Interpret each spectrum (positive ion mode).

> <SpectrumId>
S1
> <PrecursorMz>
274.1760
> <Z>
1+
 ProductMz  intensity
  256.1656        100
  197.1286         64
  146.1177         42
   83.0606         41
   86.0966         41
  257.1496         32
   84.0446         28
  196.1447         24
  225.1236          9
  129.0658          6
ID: Ion C12H24N3O4+, likely [M+H]+ of C12H23N3O4; structure open. Class: Carboxylic acids and derivatives. Confidence 1.00. RT 201 s.
Chance of each structure for C12H23N3O4 [M+H]+: COC(=O)C(CC(C)C)NC(=O)C(N)CCC(N)=O (in silico) 18% | other 82%
Peaks: 257.1496 = C12H21N2O4+ | 256.1656 = C12H22N3O3+ | 225.1236 = C11H17N2O3+ | 197.1286 = C10H17N2O2+ | 196.1447 = C10H18N3O+ | 146.1177 = C7H16NO2+ | 129.0658 = C5H9N2O2+ | 86.0966 = C5H12N+ | 84.0446 = C4H6NO+ | 83.0606 = C4H7N2+

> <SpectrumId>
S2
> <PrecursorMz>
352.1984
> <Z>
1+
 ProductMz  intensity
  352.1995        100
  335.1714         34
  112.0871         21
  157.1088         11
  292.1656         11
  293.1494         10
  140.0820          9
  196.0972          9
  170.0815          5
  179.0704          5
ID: Ion C16H26N5O4+, likely [M+H]+ of C16H25N5O4; structure open. Class: Carboxylic acids and derivatives. Confidence 0.99. RT 122 s.
Peaks: 352.1995 = C16H26N5O4+ (precursor) | 335.1714 = C16H23N4O4+ | 293.1494 = C15H21N2O4+ | 292.1656 = C15H22N3O3+ | 196.0972 = C10H14NO3+ | 179.0704 = C10H11O3+ | 170.0815 = C8H12NO3+ | 157.1088 = C6H13N4O+ | 140.0820 = C6H10N3O+ | 112.0871 = C5H10N3+

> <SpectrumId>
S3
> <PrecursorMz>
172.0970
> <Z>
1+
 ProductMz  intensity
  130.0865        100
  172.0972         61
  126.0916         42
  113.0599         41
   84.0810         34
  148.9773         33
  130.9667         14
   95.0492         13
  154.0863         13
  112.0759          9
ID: Ion C8H14NO3+, likely [M+H]+ of C8H13NO3; structure open. Confidence 0.75. RT 136 s.
Peaks: 172.0972 = C8H14NO3+ (precursor) | 154.0863 = C8H12NO2+ | 130.0865 = C6H12NO2+ | 126.0916 = C7H12NO+ | 113.0599 = C6H9O2+ | 112.0759 = C6H10NO+ | 95.0492 = C6H7O+ | 84.0810 = C5H10N+

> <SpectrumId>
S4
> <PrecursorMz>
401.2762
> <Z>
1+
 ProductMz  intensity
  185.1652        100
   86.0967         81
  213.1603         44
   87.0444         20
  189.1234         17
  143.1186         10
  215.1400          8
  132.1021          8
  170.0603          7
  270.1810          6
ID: Ion C19H37N4O5+, likely [M+H]+ of C19H36N4O5; structure open. Class: Polypeptides. Confidence 0.97. RT 277 s.
Peaks: 270.1810 = C13H24N3O3+ | 215.1400 = C10H19N2O3+ | 213.1603 = C11H21N2O2+ | 189.1234 = C8H17N2O3+ | 185.1652 = C10H21N2O+ | 170.0603 = C11H8NO+ | 143.1186 = C7H15N2O+ | 132.1021 = C6H14NO2+ | 87.0444 = C4H7O2+ | 86.0967 = C5H12N+

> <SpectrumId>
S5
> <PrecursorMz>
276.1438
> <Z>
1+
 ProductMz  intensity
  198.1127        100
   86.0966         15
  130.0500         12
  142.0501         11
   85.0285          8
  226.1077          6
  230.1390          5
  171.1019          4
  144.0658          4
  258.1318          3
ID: Ion formula C12H22NO6+; adduct and structure open. Class: Carboxylic acids and derivatives. Possibly formed in the source. Confidence 0.99. RT 315 s.
Peaks: 230.1390 = C11H20NO4+ | 226.1077 = C11H16NO4+ | 198.1127 = C10H16NO3+ | 142.0501 = C6H8NO3+ | 130.0500 = C5H8NO3+ | 86.0966 = C5H12N+ | 85.0285 = C4H5O2+

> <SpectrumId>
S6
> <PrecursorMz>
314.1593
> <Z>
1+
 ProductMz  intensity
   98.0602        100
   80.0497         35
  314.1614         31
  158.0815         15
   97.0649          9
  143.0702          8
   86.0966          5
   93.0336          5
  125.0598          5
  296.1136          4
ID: Ion formula C15H24NO6+; adduct and structure open. Confidence 0.99. RT 220 s.
Peaks: 314.1614 = C15H24NO6+ (precursor) | 158.0815 = C7H12NO3+ | 143.0702 = C7H11O3+ | 125.0598 = C7H9O2+ | 98.0602 = C5H8NO+ | 97.0649 = C6H9O+ | 93.0336 = C6H5O+ | 86.0966 = C5H12N+ | 80.0497 = C5H6N+

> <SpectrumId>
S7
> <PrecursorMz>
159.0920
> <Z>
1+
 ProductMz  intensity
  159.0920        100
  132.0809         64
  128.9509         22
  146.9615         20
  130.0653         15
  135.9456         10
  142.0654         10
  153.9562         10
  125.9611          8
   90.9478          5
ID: Ion formula C10H11N2+; adduct and structure open. Confidence 1.00. RT 151 s.
Peaks: 159.0920 = C10H11N2+ (precursor) | 142.0654 = C10H8N+ | 132.0809 = C9H10N+ | 130.0653 = C9H8N+

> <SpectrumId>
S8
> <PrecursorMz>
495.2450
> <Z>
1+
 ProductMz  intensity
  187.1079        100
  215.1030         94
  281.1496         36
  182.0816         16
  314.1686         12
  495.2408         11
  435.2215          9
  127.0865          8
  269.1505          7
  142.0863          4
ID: Ion C23H35N4O8+, likely [M+H]+ of C23H34N4O8; structure open. Class: Polypeptides. Confidence 0.99. RT 212 s.
Chance of each structure for C23H34N4O8 [M+H]+: CC(C)C(NC(=O)C(N)CC(=O)O)C(=O)NC(C(=O)NC(Cc1ccc(O)cc1)C(=O)O)C(C)C (in silico) 13% | CCCC(NC(=O)C(N)CC(=O)O)C(=O)NC(C(=O)NC(Cc1ccc(O)cc1)C(=O)O)C(C)C 4% | other 83%
Peaks: 495.2408 = C23H35N4O8+ (precursor) | 281.1496 = C14H21N2O4+ | 269.1505 = C13H21N2O4+ | 215.1030 = C9H15N2O4+ | 187.1079 = C8H15N2O3+ | 182.0816 = C9H12NO3+ | 142.0863 = C7H12NO2+ | 127.0865 = C6H11N2O+

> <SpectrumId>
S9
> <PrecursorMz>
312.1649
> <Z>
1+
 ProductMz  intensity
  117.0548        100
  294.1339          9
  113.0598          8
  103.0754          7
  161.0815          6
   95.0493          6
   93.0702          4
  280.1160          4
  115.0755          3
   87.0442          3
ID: Ion C12H26NO8+, likely [M+NH4]+ of C12H22O8; structure open. Class: Carboxylic acids and derivatives. Confidence 0.91. RT 267 s.
Chance of each structure for C12H22O8 [M+NH4]+: COC(=O)COCCOCCOCCOCC(=O)OC 36% | COCC(=O)OCCOCCOCCOC(=O)COC 9% | O=C(O)CCOCCOCCOCCOCCC(=O)O 6% | other 49%
Peaks: 161.0815 = C7H13O4+ | 117.0548 = C5H9O3+ | 113.0598 = C6H9O2+ | 103.0754 = C5H11O2+ | 95.0493 = C6H7O+

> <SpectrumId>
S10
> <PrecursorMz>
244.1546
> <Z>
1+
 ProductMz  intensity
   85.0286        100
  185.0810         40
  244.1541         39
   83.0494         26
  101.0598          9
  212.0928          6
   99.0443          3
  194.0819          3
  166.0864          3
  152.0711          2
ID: Ion formula C12H22NO4+; adduct and structure open. Class: Fatty Acyls. Confidence 1.00. RT 176 s.
Peaks: 244.1541 = C12H22NO4+ (precursor) | 185.0810 = C9H13O4+ | 101.0598 = C5H9O2+ | 85.0286 = C4H5O2+ | 83.0494 = C5H7O+

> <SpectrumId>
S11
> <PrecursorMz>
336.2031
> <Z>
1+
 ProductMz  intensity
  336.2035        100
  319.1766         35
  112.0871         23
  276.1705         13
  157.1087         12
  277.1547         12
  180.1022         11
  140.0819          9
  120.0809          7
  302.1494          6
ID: Ion C16H26N5O3+, likely [M+H]+ of C16H25N5O3; structure open. Class: Carboxylic acids and derivatives. Confidence 0.97. RT 168 s.
Peaks: 336.2035 = C16H26N5O3+ (precursor) | 319.1766 = C16H23N4O3+ | 277.1547 = C15H21N2O3+ | 276.1705 = C15H22N3O2+ | 180.1022 = C10H14NO2+ | 157.1087 = C6H13N4O+ | 140.0819 = C6H10N3O+ | 120.0809 = C8H10N+ | 112.0871 = C5H10N3+

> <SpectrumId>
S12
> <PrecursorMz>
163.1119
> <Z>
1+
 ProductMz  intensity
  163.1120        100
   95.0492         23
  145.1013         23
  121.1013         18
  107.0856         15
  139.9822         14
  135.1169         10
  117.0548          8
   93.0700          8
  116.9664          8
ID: Ion formula C11H15O+; adduct and structure open. Confidence 1.00. RT 251 s.
Peaks: 163.1120 = C11H15O+ (precursor) | 145.1013 = C11H13+ | 135.1169 = C10H15+ | 121.1013 = C9H13+ | 107.0856 = C8H11+ | 95.0492 = C6H7O+ | 93.0700 = C7H9+

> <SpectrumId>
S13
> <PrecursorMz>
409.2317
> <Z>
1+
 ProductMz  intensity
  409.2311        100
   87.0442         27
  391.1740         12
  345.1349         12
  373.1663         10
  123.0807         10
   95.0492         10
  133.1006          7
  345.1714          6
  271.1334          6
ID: Ion C19H34N2NaO6+, likely [M+Na]+ of C19H34N2O6; structure open. Another ion of the same compound would help confirm this. Confidence 0.91. RT 327 s.
Peaks: 409.2311 = C19H34N2NaO6+ (precursor) | 271.1334 = C17H19O3+ | 133.1006 = C10H13+ | 123.0807 = C8H11O+ | 95.0492 = C6H7O+ | 87.0442 = C4H7O2+

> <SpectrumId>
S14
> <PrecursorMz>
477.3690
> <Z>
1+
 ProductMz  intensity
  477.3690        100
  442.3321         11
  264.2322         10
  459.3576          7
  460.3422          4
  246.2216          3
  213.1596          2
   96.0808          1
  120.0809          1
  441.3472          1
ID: Ion formula C28H49N2O4+; adduct and structure open. Confidence 0.99. RT 332 s.
Peaks: 477.3690 = C28H49N2O4+ (precursor) | 460.3422 = C28H46NO4+ | 459.3576 = C28H47N2O3+ | 442.3321 = C28H44NO3+ | 441.3472 = C28H45N2O2+ | 264.2322 = C17H30NO+ | 246.2216 = C17H28N+ | 213.1596 = C11H21N2O2+ | 120.0809 = C8H10N+ | 96.0808 = C6H10N+

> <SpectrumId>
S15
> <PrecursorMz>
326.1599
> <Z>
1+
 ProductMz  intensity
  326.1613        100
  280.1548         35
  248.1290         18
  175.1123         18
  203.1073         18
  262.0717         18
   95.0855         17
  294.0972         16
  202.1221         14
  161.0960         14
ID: Ion C16H24NO6+, likely [M+H]+ of C16H23NO6; structure open. Class: Carboxylic acids and derivatives. Confidence 0.84. RT 263 s.
Peaks: 326.1613 = C16H24NO6+ (precursor) | 280.1548 = C15H22NO4+ | 248.1290 = C14H18NO3+ | 203.1073 = C13H15O2+ | 202.1221 = C13H16NO+ | 175.1123 = C12H15O+ | 161.0960 = C11H13O+ | 95.0855 = C7H11+

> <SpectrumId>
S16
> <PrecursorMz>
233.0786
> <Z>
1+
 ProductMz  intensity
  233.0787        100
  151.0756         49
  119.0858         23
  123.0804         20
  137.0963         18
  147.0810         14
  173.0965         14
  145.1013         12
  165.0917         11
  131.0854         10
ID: Ion C11H14NaO4+, likely [M+Na]+ of C11H14O4; structure open. Confidence 0.93. RT 344 s.
Peaks: 233.0787 = C11H14NaO4+ (precursor) | 165.0917 = C10H13O2+ | 151.0756 = C9H11O2+ | 147.0810 = C10H11O+ | 137.0963 = C9H13O+ | 131.0854 = C10H11+ | 123.0804 = C8H11O+ | 119.0858 = C9H11+

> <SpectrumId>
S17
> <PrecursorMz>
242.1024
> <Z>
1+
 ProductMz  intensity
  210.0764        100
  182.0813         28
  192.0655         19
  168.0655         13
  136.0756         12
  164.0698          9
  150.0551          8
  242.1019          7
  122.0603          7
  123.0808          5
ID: Ion C11H16NO5+, likely [M+H]+ of C11H15NO5; structure open. Confidence 0.87. RT 228 s.
Peaks: 242.1019 = C11H16NO5+ (precursor) | 210.0764 = C10H12NO4+ | 192.0655 = C10H10NO3+ | 182.0813 = C9H12NO3+ | 168.0655 = C8H10NO3+ | 150.0551 = C8H8NO2+ | 136.0756 = C8H10NO+ | 123.0808 = C8H11O+ | 122.0603 = C7H8NO+

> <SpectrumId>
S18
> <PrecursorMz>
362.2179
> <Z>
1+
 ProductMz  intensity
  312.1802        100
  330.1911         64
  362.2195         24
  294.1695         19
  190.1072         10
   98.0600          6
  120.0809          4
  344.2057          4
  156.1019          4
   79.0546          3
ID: Ion C17H32NO7+, likely [M+H]+ of C17H31NO7; structure open. Confidence 0.94. RT 200 s.
Peaks: 362.2195 = C17H32NO7+ (precursor) | 330.1911 = C16H28NO6+ | 312.1802 = C16H26NO5+ | 294.1695 = C16H24NO4+ | 190.1072 = C8H16NO4+ | 98.0600 = C5H8NO+

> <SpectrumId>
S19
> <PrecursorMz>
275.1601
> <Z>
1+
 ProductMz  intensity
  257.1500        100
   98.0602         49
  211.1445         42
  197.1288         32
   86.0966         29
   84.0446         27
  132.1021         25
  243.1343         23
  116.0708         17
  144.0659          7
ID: Ion C12H23N2O5+, likely [M+H]+ of C12H22N2O5; structure open. Class: Carboxylic acids and derivatives. Confidence 0.99. RT 169 s.
Peaks: 257.1500 = C12H21N2O4+ | 243.1343 = C11H19N2O4+ | 211.1445 = C11H19N2O2+ | 197.1288 = C10H17N2O2+ | 144.0659 = C6H10NO3+ | 132.1021 = C6H14NO2+ | 116.0708 = C5H10NO2+ | 98.0602 = C5H8NO+ | 86.0966 = C5H12N+ | 84.0446 = C4H6NO+

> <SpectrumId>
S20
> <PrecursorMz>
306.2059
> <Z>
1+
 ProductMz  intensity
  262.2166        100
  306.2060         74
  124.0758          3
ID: Ion formula C18H28NO3+; adduct and structure open. Confidence 0.95. RT 226 s.
Peaks: 306.2060 = C18H28NO3+ (precursor) | 262.2166 = C17H28NO+

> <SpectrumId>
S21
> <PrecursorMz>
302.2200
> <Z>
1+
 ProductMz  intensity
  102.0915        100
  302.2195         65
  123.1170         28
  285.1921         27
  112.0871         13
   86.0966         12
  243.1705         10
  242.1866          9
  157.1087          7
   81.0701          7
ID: Ion C13H28N5O3+, likely [M+H]+ of C13H27N5O3; structure open. Class: Carboxylic acids and derivatives. Confidence 0.93. RT 140 s.
Peaks: 302.2195 = C13H28N5O3+ (precursor) | 285.1921 = C13H25N4O3+ | 243.1705 = C12H23N2O3+ | 242.1866 = C12H24N3O2+ | 157.1087 = C6H13N4O+ | 123.1170 = C9H15+ | 112.0871 = C5H10N3+ | 102.0915 = C5H12NO+ | 86.0966 = C5H12N+ | 81.0701 = C6H9+

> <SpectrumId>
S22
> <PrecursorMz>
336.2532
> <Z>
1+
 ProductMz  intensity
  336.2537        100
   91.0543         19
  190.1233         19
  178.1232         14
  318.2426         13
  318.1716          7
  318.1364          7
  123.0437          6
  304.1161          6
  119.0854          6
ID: Ion formula C20H34NO3+; adduct and structure open. Confidence 0.94. RT 326 s.
Peaks: 336.2537 = C20H34NO3+ (precursor) | 318.2426 = C20H32NO2+ | 190.1233 = C12H16NO+ | 178.1232 = C11H16NO+ | 123.0437 = C7H7O2+ | 119.0854 = C9H11+ | 91.0543 = C7H7+

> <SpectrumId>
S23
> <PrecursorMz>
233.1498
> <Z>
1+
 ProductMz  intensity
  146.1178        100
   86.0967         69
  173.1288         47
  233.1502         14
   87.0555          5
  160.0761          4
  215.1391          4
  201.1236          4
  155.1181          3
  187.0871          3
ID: Ion C10H21N2O4+, likely [M+H]+ of C10H20N2O4; structure open. Class: Carboxylic acids and derivatives. Confidence 0.96. RT 189 s.
Chance of each structure for C10H20N2O4 [M+H]+: CCC(C)C(NC(=O)C(N)CO)C(=O)OC (in silico) 12% | other 88%
Peaks: 233.1502 = C10H21N2O4+ (precursor) | 173.1288 = C8H17N2O2+ | 146.1178 = C7H16NO2+ | 87.0555 = C3H7N2O+ | 86.0967 = C5H12N+

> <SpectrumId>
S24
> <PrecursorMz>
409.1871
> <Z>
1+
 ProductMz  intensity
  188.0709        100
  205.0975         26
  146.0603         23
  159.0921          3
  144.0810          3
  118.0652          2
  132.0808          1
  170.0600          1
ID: Ion formula C22H25N4O4+; adduct and structure open. Class: Indoles and derivatives. Confidence 0.99. RT 154 s.
Chance of each structure for C11H12N2O2 [2M+H]+: Tryptophan, NC(Cc1c[nH]c2ccccc12)C(=O)O 30% | other 70%
Peaks: 205.0975 = C11H13N2O2+ | 188.0709 = C11H10NO2+ | 146.0603 = C9H8NO+

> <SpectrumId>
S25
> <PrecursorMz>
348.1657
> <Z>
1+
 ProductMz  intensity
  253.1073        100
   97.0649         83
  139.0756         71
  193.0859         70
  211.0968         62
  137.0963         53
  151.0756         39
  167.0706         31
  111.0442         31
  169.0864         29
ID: Ion formula C15H26NO8+; adduct and structure open. Confidence 0.98. RT 345 s.
Peaks: 253.1073 = C13H17O5+ | 211.0968 = C11H15O4+ | 169.0864 = C9H13O3+ | 167.0706 = C9H11O3+ | 151.0756 = C9H11O2+ | 139.0756 = C8H11O2+ | 137.0963 = C9H13O+ | 111.0442 = C6H7O2+ | 97.0649 = C6H9O+

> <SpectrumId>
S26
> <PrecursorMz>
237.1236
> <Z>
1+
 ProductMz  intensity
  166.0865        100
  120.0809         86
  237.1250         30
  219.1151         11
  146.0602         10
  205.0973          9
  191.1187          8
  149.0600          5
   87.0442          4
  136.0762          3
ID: Ion C12H17N2O3+, likely [M+H]+ of C12H16N2O3; structure open. Class: Carboxylic acids and derivatives. Confidence 0.97. RT 151 s.
Chance of each structure for C12H16N2O3 [M+H]+: Ala-phe, CC(N)C(=O)NC(Cc1ccccc1)C(=O)O 30% | other 70%
Peaks: 237.1250 = C12H17N2O3+ (precursor) | 205.0973 = C11H13N2O2+ | 191.1187 = C11H15N2O+ | 166.0865 = C9H12NO2+ | 149.0600 = C9H9O2+ | 146.0602 = C9H8NO+ | 120.0809 = C8H10N+ | 87.0442 = C4H7O2+

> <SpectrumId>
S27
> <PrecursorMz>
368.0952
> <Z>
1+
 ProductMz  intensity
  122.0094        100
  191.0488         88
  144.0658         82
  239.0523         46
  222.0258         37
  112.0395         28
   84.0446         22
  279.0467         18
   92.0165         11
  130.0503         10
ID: Ion C12H22N3O6S2+, likely [M+H]+ of C12H21N3O6S2; structure open. Confidence 0.91. RT 170 s.
Peaks: 279.0467 = C9H15N2O4S2+ | 239.0523 = C7H15N2O3S2+ | 222.0258 = C7H12NO3S2+ | 191.0488 = C6H11N2O3S+ | 144.0658 = C6H10NO3+ | 130.0503 = C5H8NO3+ | 112.0395 = C5H6NO2+ | 92.0165 = C2H6NOS+ | 84.0446 = C4H6NO+

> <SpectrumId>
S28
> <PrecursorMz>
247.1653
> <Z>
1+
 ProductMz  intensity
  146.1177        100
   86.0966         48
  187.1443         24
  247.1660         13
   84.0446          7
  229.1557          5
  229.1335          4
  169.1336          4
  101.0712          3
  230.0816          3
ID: Ion C11H23N2O4+, likely [M+H]+ of C11H22N2O4; structure open. Class: Carboxylic acids and derivatives. Confidence 0.99. RT 209 s.
Chance of each structure for C11H22N2O4 [M+H]+: CCC(C)C(NC(=O)C(N)C(C)O)C(=O)OC (in silico) 7% | COC(=O)C(CC(C)C)NC(=O)C(N)C(C)O (in silico) 6% | other 87%
Peaks: 247.1660 = C11H23N2O4+ (precursor) | 229.1557 = C11H21N2O3+ | 187.1443 = C9H19N2O2+ | 146.1177 = C7H16NO2+ | 86.0966 = C5H12N+ | 84.0446 = C4H6NO+

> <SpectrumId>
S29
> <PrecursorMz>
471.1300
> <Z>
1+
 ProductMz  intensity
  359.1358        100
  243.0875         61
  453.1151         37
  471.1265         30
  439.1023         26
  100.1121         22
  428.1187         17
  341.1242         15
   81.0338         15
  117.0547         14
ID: Ion C18H24N4O9P+, likely [M+H]+ of C18H23N4O9P; structure open. Class: Pteridines and derivatives. Confidence 0.95. RT 208 s.
Chance of each structure for C18H23N4O9P [M+H]+: COP(=O)(O)OCC(O)C(O)C(O)Cn1c2nc(=O)[nH]c(=O)c-2nc2cc(C)c(C)cc21 45% | other 55%
Peaks: 471.1265 = C18H24N4O9P+ (precursor) | 439.1023 = C17H20N4O8P+ | 359.1358 = C17H19N4O5+ | 117.0547 = C5H9O3+ | 100.1121 = C6H14N+ | 81.0338 = C5H5O+

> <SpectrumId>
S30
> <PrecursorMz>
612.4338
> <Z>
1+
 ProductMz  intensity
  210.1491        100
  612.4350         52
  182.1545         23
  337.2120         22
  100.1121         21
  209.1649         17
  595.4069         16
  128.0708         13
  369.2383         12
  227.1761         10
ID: Ion C31H58N5O7+, likely [M+H]+ of C31H57N5O7; structure open. Class: Fatty Acyls. Confidence 0.98. RT 330 s.
Peaks: 612.4350 = C31H58N5O7+ (precursor) | 595.4069 = C31H55N4O7+ | 369.2383 = C19H33N2O5+ | 337.2120 = C18H29N2O4+ | 227.1761 = C12H23N2O2+ | 210.1491 = C12H20NO2+ | 209.1649 = C12H21N2O+ | 182.1545 = C11H20NO+ | 128.0708 = C6H10NO2+ | 100.1121 = C6H14N+

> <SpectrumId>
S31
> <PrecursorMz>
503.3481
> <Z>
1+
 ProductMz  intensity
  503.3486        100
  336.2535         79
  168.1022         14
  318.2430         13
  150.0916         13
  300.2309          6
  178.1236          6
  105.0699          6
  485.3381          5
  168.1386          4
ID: Ion formula C29H47N2O5+; adduct and structure open. Confidence 0.97. RT 325 s.
Peaks: 503.3486 = C29H47N2O5+ (precursor) | 485.3381 = C29H45N2O4+ | 336.2535 = C20H34NO3+ | 318.2430 = C20H32NO2+ | 178.1236 = C11H16NO+ | 168.1386 = C10H18NO+ | 168.1022 = C9H14NO2+ | 150.0916 = C9H12NO+ | 105.0699 = C8H9+

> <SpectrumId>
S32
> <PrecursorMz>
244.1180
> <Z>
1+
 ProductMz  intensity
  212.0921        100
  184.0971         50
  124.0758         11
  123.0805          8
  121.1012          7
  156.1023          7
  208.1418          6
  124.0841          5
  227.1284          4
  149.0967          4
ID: Ion C11H18NO5+, likely [M+H]+ of C11H17NO5; structure open. Class: Carboxylic acids and derivatives. Confidence 0.94. RT 286 s.
Peaks: 212.0921 = C10H14NO4+ | 184.0971 = C9H14NO3+ | 156.1023 = C8H14NO2+ | 149.0967 = C10H13O+ | 124.0758 = C7H10NO+ | 123.0805 = C8H11O+ | 121.1012 = C9H13+

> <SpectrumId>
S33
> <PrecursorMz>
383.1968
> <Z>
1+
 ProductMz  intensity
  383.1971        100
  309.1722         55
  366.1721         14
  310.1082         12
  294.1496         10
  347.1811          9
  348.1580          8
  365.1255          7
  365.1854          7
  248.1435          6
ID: Ion C22H27N2O4+, likely [M+H]+ of C22H26N2O4; structure open. Confidence 0.77. RT 256 s.
Peaks: 383.1971 = C22H27N2O4+ (precursor) | 365.1854 = C22H25N2O3+ | 310.1082 = C18H16NO4+ | 309.1722 = C20H23NO2+• | 294.1496 = C19H20NO2+ | 248.1435 = C18H18N+

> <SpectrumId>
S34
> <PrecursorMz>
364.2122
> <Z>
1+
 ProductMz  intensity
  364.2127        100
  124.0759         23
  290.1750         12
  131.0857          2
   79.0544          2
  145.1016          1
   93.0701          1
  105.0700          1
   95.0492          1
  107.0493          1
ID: Tentative composition C20H30NO5+. Confidence 0.83. RT 282 s.
Peaks: 364.2127 = C20H30NO5+ (precursor) | 290.1750 = C17H24NO3+ | 145.1016 = C11H13+ | 131.0857 = C10H11+ | 124.0759 = C7H10NO+ | 107.0493 = C7H7O+ | 105.0700 = C8H9+ | 95.0492 = C6H7O+ | 93.0701 = C7H9+ | 79.0544 = C6H7+

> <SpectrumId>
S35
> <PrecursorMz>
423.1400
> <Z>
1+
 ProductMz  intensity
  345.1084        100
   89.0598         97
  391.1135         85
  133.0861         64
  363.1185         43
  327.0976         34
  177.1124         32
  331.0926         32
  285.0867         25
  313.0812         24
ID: Ion C19H23N2O9+, likely [M+H]+ of C19H22N2O9; structure open. Confidence 0.74. RT 305 s.
Peaks: 391.1135 = C18H19N2O8+ | 363.1185 = C17H19N2O7+ | 345.1084 = C17H17N2O6+ | 331.0926 = C16H15N2O6+ | 327.0976 = C17H15N2O5+ | 285.0867 = C15H13N2O4+ | 177.1124 = C8H17O4+ | 133.0861 = C6H13O3+ | 89.0598 = C4H9O2+

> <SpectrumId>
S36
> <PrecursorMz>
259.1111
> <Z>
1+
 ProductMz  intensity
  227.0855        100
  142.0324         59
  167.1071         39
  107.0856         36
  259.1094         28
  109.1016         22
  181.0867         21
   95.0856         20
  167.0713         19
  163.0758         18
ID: Ion C11H19N2O3S+, likely [M+H]+ of C11H18N2O3S; structure open. Confidence 0.93. RT 309 s.
Chance of each structure for C11H18N2O3S [M+H]+: COC(=O)CCCCC1SCC2NC(=O)NC21 17% | other 83%
Peaks: 259.1094 = C11H19N2O3S+ (precursor) | 227.0855 = C10H15N2O2S+ | 181.0867 = C10H13O3+ | 167.1071 = C10H15O2+ | 167.0713 = C9H11O3+ | 163.0758 = C10H11O2+ | 142.0324 = C6H8NOS+ | 109.1016 = C8H13+ | 107.0856 = C8H11+ | 95.0856 = C7H11+

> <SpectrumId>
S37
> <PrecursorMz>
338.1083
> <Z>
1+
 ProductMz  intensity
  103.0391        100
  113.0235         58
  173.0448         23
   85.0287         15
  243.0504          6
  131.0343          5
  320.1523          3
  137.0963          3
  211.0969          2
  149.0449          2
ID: Ion formula C12H20NO10+; adduct and structure open. Class: Carboxylic acids and derivatives. Confidence 0.99. RT 289 s.
Peaks: 243.0504 = C10H11O7+ | 173.0448 = C7H9O5+ | 131.0343 = C5H7O4+ | 113.0235 = C5H5O3+ | 103.0391 = C4H7O3+ | 85.0287 = C4H5O2+

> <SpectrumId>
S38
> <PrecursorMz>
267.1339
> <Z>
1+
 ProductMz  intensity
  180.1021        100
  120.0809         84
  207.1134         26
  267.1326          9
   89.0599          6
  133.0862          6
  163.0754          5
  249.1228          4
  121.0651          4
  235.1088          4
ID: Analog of 3-hydroxypentanoyl phenylalanine (CCC(O)CC(=O)NC(Cc1ccccc1)C(=O)O); mass difference +0.9952, +N -CH. Ion C13H19N2O4+, neutral C13H18N2O4. The formula is firmer than the structure. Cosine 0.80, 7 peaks. RT 220 s.
Peaks: 267.1326 = C13H19N2O4+ (precursor) | 235.1088 = C12H15N2O3+ | 207.1134 = C11H15N2O2+ | 180.1021 = C10H14NO2+ | 163.0754 = C10H11O2+ | 121.0651 = C8H9O+ | 120.0809 = C8H10N+

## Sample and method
Sample origin: Pseudo-nitzschia galaxiae
Mass spectrometer: Q-Exactive
Extract: unfiltered
Material: culture dissolved organic matter
Title: Pseudonitzschia Metabolomes
